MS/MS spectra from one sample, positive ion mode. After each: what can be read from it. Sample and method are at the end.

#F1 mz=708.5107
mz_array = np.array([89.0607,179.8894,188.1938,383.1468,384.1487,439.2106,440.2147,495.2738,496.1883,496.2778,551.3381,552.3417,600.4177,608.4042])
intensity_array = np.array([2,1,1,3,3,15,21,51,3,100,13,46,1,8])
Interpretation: Unknown. Observed at 1054 s.

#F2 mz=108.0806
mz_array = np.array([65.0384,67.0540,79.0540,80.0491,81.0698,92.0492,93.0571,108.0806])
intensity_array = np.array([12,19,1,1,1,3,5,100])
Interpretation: Composition C7H10N+; not identified further. Estimated probability 1.00. Observed at 1049 s.
Annotated peaks: 65.0384: C5H5+ (C2H5N lost); 67.0540: C5H7+ (C2H3N lost); 79.0540: C6H7+ (CH3N lost); 80.0491: C5H6N+ (C2H4 lost); 81.0698: C6H9+ (HCN lost); 92.0492: C6H6N+ (CH4 lost); 93.0571: C6H7N+•; 108.0806: C7H10N+ precursor

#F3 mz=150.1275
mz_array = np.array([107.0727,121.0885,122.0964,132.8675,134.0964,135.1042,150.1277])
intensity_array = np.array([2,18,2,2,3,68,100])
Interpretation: Composition C10H16N+; not identified further. Estimated probability 1.00. Observed at 1029 s.
Annotated peaks: 121.0885: C8H11N+•; 134.0964: C9H12N+ (CH4 lost); 135.1042: C9H13N+•; 150.1277: C10H16N+ precursor

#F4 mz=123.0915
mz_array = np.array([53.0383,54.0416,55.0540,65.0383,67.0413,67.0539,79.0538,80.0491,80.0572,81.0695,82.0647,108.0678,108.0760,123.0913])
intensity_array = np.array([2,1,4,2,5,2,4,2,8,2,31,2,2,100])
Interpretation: No annotation. Observed at 1059 s.

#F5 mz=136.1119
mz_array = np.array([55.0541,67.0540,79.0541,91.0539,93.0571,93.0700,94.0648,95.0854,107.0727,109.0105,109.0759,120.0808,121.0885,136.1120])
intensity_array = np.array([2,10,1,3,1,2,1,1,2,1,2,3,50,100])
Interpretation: Composition C9H14N+; not identified further. Estimated probability 1.00. Observed at 1059 s.
Annotated peaks: 55.0541: C4H7+ (C5H7N lost); 67.0540: C5H7+ (C4H7N lost); 91.0539: C7H7+ (C2H7N lost); 93.0700: C7H9+ (C2H5N lost); 120.0808: C8H10N+ (CH4 lost); 121.0885: C8H11N+•; 136.1120: C9H14N+ precursor

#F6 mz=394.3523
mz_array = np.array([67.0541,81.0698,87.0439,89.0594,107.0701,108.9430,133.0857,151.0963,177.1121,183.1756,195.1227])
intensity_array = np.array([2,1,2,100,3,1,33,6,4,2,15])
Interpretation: Likely formula C21H44O5 ([M+NH4]+, ion C21H48NO5+). Likely class: Organooxygen compounds. Estimated probability 0.96. Observed at 1064 s.
Annotated peaks: 151.0963: C6H15O4+; 195.1227: C8H19O5+ (C13H29N lost)
Ranked candidates for C21H44O5 [M+NH4]+: 2-[2-[2-(2-tridecoxyethoxy)ethoxy]ethoxy]ethanol, CCCCCCCCCCCCCOCCOCCOCCOCCO: 13%; 2-[2-[2-(2-tridecan-7-yloxyethoxy)ethoxy]ethoxy]ethanol, CCCCCCC(CCCCCC)OCCOCCOCCOCCO: 6%; CCCCCCCCCCCC(C)OCCOCCOCCOCCO (in silico): 4%; other: 77%

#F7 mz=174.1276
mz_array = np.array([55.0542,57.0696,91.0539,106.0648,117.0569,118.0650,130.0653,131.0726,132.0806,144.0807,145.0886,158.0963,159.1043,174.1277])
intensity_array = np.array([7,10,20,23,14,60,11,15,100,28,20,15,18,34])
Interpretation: Neutral formula C12H15N ([M+H]+); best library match 2,2,4-Trimethyl-1,2-dihydroquinoline, SMILES CC1=CC(C)(C)Nc2ccccc21. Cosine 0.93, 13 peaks. Observed at 1050 s.
Annotated peaks: 57.0696: C4H9+ (C8H7N lost); 91.0539: C7H7+ (C5H9N lost); 106.0648: C7H8N+ (C5H8 lost); 117.0569: C8H7N+•; 118.0650: C8H8N+ (C4H8 lost); 130.0653: C9H8N+ (C3H8 lost); 131.0726: C9H9N+•; 132.0806: C9H10N+ (C3H6 lost); 144.0807: C10H10N+ (C2H6 lost); 145.0886: C10H11N+•; 158.0963: C11H12N+ (CH4 lost); 159.1043: C11H13N+•; 174.1277: C12H16N+ precursor

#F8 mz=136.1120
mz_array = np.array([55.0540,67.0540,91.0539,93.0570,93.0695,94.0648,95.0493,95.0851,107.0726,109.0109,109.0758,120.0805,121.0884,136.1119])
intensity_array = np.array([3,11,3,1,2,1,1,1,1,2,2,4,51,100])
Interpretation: Composition C9H14N+; not identified further. Estimated probability 1.00. Observed at 1041 s.
Annotated peaks: 55.0540: C4H7+ (C5H7N lost); 67.0540: C5H7+ (C4H7N lost); 91.0539: C7H7+ (C2H7N lost); 93.0695: C7H9+ (C2H5N lost); 120.0805: C8H10N+ (CH4 lost); 121.0884: C8H11N+•; 136.1119: C9H14N+ precursor

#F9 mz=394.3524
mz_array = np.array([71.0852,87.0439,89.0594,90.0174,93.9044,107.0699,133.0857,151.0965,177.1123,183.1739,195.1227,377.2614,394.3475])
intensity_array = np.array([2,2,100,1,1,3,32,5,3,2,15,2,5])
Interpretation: Likely formula C21H44O5 ([M+NH4]+, ion C21H48NO5+). Likely class: Organooxygen compounds. Estimated probability 0.96. Observed at 1049 s.
Annotated peaks: 151.0965: C6H15O4+; 195.1227: C8H19O5+ (C13H29N lost); 394.3475: C21H48NO5+ precursor
Ranked candidates for C21H44O5 [M+NH4]+: 2-[2-[2-(2-tridecoxyethoxy)ethoxy]ethoxy]ethanol, CCCCCCCCCCCCCOCCOCCOCCOCCO: 13%; 2-[2-[2-(2-tridecan-7-yloxyethoxy)ethoxy]ethoxy]ethanol, CCCCCCC(CCCCCC)OCCOCCOCCOCCO: 6%; CCCCCCCCCCCC(C)OCCOCCOCCOCCO (in silico): 4%; other: 77%

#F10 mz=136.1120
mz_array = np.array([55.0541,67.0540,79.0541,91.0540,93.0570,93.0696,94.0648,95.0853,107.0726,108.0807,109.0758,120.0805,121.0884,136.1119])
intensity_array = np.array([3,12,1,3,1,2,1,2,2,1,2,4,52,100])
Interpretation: Composition C9H14N+; not identified further. Estimated probability 1.00. Observed at 1055 s.
Annotated peaks: 55.0541: C4H7+ (C5H7N lost); 67.0540: C5H7+ (C4H7N lost); 91.0540: C7H7+ (C2H7N lost); 93.0696: C7H9+ (C2H5N lost); 120.0805: C8H10N+ (CH4 lost); 121.0884: C8H11N+•; 136.1119: C9H14N+ precursor

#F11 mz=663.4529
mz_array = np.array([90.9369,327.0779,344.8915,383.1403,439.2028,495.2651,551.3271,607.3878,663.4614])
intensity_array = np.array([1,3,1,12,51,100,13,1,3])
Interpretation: Not annotated. Observed at 1027 s.

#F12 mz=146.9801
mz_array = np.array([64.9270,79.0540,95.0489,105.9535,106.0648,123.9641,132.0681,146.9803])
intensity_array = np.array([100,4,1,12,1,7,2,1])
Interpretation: No confident match or formula. Observed at 1041 s.

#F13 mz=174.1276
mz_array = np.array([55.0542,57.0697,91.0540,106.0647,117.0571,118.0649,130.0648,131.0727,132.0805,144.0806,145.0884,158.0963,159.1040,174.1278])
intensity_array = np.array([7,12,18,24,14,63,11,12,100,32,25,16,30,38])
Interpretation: Putatively 2,2,4-Trimethyl-1,2-dihydroquinoline (C12H15N, [M+H]+): CC1=CC(C)(C)Nc2ccccc21 Stereochemistry is not determined. Compound class: Organoheterocyclic compounds / Quinolines and derivatives. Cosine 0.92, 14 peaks. Observed at 1047 s.
Annotated peaks: 57.0697: C4H9+ (C8H7N lost); 91.0540: C7H7+ (C5H9N lost); 106.0647: C7H8N+ (C5H8 lost); 117.0571: C8H7N+•; 118.0649: C8H8N+ (C4H8 lost); 130.0648: C9H8N+ (C3H8 lost); 131.0727: C9H9N+•; 132.0805: C9H10N+ (C3H6 lost); 144.0806: C10H10N+ (C2H6 lost); 145.0884: C10H11N+•; 158.0963: C11H12N+ (CH4 lost); 159.1040: C11H13N+•; 174.1278: C12H16N+ precursor

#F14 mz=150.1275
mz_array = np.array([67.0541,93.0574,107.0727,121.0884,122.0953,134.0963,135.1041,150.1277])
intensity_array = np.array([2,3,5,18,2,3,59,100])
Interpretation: Composition C10H16N+; not identified further. Estimated probability 1.00. Observed at 1052 s.
Annotated peaks: 121.0884: C8H11N+•; 134.0963: C9H12N+ (CH4 lost); 135.1041: C9H13N+•; 150.1277: C10H16N+ precursor

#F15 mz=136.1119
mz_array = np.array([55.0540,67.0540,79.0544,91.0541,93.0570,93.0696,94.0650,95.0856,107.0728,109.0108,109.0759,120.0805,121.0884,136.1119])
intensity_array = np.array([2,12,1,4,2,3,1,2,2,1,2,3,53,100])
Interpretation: Composition C9H14N+; not identified further. Estimated probability 1.00. Observed at 1028 s.
Annotated peaks: 55.0540: C4H7+ (C5H7N lost); 67.0540: C5H7+ (C4H7N lost); 91.0541: C7H7+ (C2H7N lost); 93.0696: C7H9+ (C2H5N lost); 120.0805: C8H10N+ (CH4 lost); 121.0884: C8H11N+•; 136.1119: C9H14N+ precursor

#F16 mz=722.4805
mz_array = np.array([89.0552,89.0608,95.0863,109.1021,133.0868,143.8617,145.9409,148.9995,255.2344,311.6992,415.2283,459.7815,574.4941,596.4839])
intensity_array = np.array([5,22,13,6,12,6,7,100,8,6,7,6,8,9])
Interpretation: Unassigned. Observed at 1060 s.

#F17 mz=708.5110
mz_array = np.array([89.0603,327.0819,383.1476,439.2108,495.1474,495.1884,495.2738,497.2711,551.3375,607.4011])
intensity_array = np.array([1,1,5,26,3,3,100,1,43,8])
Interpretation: No confident match or formula. Observed at 1029 s.

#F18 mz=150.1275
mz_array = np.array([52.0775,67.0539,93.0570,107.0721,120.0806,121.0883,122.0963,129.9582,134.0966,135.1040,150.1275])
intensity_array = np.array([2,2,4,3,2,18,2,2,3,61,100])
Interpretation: Composition C10H16N+; not identified further. Estimated probability 1.00. Observed at 1059 s.
Annotated peaks: 121.0883: C8H11N+•; 134.0966: C9H12N+ (CH4 lost); 135.1040: C9H13N+•; 150.1275: C10H16N+ precursor

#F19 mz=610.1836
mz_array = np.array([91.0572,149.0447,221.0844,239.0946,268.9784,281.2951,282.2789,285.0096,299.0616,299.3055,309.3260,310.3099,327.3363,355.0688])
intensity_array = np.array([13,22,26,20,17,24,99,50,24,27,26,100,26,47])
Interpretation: No annotation. Observed at 1044 s.

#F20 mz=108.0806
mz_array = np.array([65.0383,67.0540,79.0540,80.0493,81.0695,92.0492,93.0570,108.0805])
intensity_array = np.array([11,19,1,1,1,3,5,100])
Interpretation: Composition C7H10N+; not identified further. Likely class: Pyridines and derivatives. Estimated probability 1.00. Observed at 1033 s.
Annotated peaks: 65.0383: C5H5+ (C2H5N lost); 67.0540: C5H7+ (C2H3N lost); 79.0540: C6H7+ (CH3N lost); 80.0493: C5H6N+ (C2H4 lost); 81.0695: C6H9+ (HCN lost); 92.0492: C6H6N+ (CH4 lost); 93.0570: C6H7N+•; 108.0805: C7H10N+ precursor

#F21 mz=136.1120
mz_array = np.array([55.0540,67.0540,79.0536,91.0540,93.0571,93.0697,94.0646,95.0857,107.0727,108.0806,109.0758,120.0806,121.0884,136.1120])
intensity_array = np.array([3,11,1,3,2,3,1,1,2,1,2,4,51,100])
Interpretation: Composition C9H14N+; not identified further. Estimated probability 1.00. Observed at 1067 s.
Annotated peaks: 55.0540: C4H7+ (C5H7N lost); 67.0540: C5H7+ (C4H7N lost); 91.0540: C7H7+ (C2H7N lost); 93.0697: C7H9+ (C2H5N lost); 120.0806: C8H10N+ (CH4 lost); 121.0884: C8H11N+•; 136.1120: C9H14N+ precursor

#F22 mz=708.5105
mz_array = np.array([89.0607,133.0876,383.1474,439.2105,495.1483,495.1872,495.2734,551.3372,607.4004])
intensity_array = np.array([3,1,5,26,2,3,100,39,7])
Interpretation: Unassigned. Observed at 1016 s.

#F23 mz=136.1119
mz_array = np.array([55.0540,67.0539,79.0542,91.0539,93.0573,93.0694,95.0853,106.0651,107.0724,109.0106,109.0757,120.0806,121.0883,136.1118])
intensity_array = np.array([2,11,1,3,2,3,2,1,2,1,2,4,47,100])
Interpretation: Composition C9H14N+; not identified further. Estimated probability 1.00. Observed at 1064 s.
Annotated peaks: 55.0540: C4H7+ (C5H7N lost); 67.0539: C5H7+ (C4H7N lost); 91.0539: C7H7+ (C2H7N lost); 93.0694: C7H9+ (C2H5N lost); 120.0806: C8H10N+ (CH4 lost); 121.0883: C8H11N+•; 136.1118: C9H14N+ precursor

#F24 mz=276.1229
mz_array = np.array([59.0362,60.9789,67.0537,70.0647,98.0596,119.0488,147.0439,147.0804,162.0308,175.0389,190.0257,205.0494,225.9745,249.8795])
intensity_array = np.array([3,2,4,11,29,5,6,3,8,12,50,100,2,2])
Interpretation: Likely formula C15H17NO4 ([M+H]+, ion C15H18NO4+). Estimated probability 0.99. Observed at 1027 s.
Annotated peaks: 70.0647: C4H8N+; 98.0596: C5H8NO+ (C10H10O3 lost); 119.0488: C8H7O+ (C7H11NO3 lost); 147.0439: C9H7O2+ (C6H11NO2 lost); 175.0389: C10H7O3+ (C5H11NO lost); 190.0257: C10H6O4+•; 205.0494: C11H9O4+ (C4H9N lost)
Ranked candidates for C15H17NO4 [M+H]+: COc1cc2c(cc1C=CC(=O)N1CCCC1)OCO2: 49%; COc1cc(C=CC(=O)N2CCCC2)cc2c1OCO2: 5%; other: 46%

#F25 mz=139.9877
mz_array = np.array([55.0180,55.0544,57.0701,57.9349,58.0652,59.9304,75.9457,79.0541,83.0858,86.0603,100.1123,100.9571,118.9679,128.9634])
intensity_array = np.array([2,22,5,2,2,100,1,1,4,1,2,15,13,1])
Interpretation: No annotation. Observed at 1066 s.

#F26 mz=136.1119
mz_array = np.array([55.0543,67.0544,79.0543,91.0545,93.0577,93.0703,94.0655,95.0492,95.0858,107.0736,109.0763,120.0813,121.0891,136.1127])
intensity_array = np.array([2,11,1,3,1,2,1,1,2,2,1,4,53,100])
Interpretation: Composition C9H14N+; not identified further. Estimated probability 1.00. Observed at 1047 s.
Annotated peaks: 55.0543: C4H7+ (C5H7N lost); 67.0544: C5H7+ (C4H7N lost); 91.0545: C7H7+ (C2H7N lost); 120.0813: C8H10N+ (CH4 lost); 121.0891: C8H11N+•; 136.1127: C9H14N+ precursor

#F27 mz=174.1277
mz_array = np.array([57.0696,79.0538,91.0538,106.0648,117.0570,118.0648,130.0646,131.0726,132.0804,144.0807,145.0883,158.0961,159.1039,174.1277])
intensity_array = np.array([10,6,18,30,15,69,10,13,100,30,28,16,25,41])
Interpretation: [M+H]+ of 2,2,4-Trimethyl-1,2-dihydroquinoline (C12H15N); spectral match. CC1=CC(C)(C)Nc2ccccc21. Class: Quinolines and derivatives. Observed at 1026 s.
Annotated peaks: 57.0696: C4H9+ (C8H7N lost); 79.0538: C6H7+ (C6H9N lost); 91.0538: C7H7+ (C5H9N lost); 106.0648: C7H8N+ (C5H8 lost); 117.0570: C8H7N+•; 118.0648: C8H8N+ (C4H8 lost); 130.0646: C9H8N+ (C3H8 lost); 131.0726: C9H9N+•; 132.0804: C9H10N+ (C3H6 lost); 144.0807: C10H10N+ (C2H6 lost); 145.0883: C10H11N+•; 158.0961: C11H12N+ (CH4 lost); 159.1039: C11H13N+•; 174.1277: C12H16N+ precursor

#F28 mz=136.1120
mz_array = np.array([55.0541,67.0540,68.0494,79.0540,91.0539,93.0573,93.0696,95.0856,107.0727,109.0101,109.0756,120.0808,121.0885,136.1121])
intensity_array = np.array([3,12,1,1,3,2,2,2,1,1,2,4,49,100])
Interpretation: Composition C9H14N+; not identified further. Estimated probability 1.00. Observed at 1023 s.
Annotated peaks: 55.0541: C4H7+ (C5H7N lost); 67.0540: C5H7+ (C4H7N lost); 91.0539: C7H7+ (C2H7N lost); 93.0696: C7H9+ (C2H5N lost); 120.0808: C8H10N+ (CH4 lost); 121.0885: C8H11N+•; 136.1121: C9H14N+ precursor

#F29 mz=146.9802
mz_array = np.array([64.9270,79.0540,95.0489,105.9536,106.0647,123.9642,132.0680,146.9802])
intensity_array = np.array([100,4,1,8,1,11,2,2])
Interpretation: No confident match or formula. Observed at 1056 s.

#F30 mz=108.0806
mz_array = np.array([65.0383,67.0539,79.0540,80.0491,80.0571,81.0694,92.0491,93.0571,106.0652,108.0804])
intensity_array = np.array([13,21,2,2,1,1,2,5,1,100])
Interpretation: Composition C7H10N+; not identified further. Likely class: Pyridines and derivatives. Estimated probability 1.00. Observed at 1060 s.
Annotated peaks: 65.0383: C5H5+ (C2H5N lost); 67.0539: C5H7+ (C2H3N lost); 79.0540: C6H7+ (CH3N lost); 80.0491: C5H6N+ (C2H4 lost); 92.0491: C6H6N+ (CH4 lost); 93.0571: C6H7N+•; 108.0804: C7H10N+ precursor

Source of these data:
Sample origin: Piper
MS platform: Orbitrap ID-X
Preparation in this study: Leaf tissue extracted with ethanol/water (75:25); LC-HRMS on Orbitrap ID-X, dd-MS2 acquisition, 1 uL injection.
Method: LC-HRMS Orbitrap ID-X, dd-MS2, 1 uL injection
Material: leaf
Extract: ethanol/water 75:25
Project: Piper Plants LC-HRMS Screening
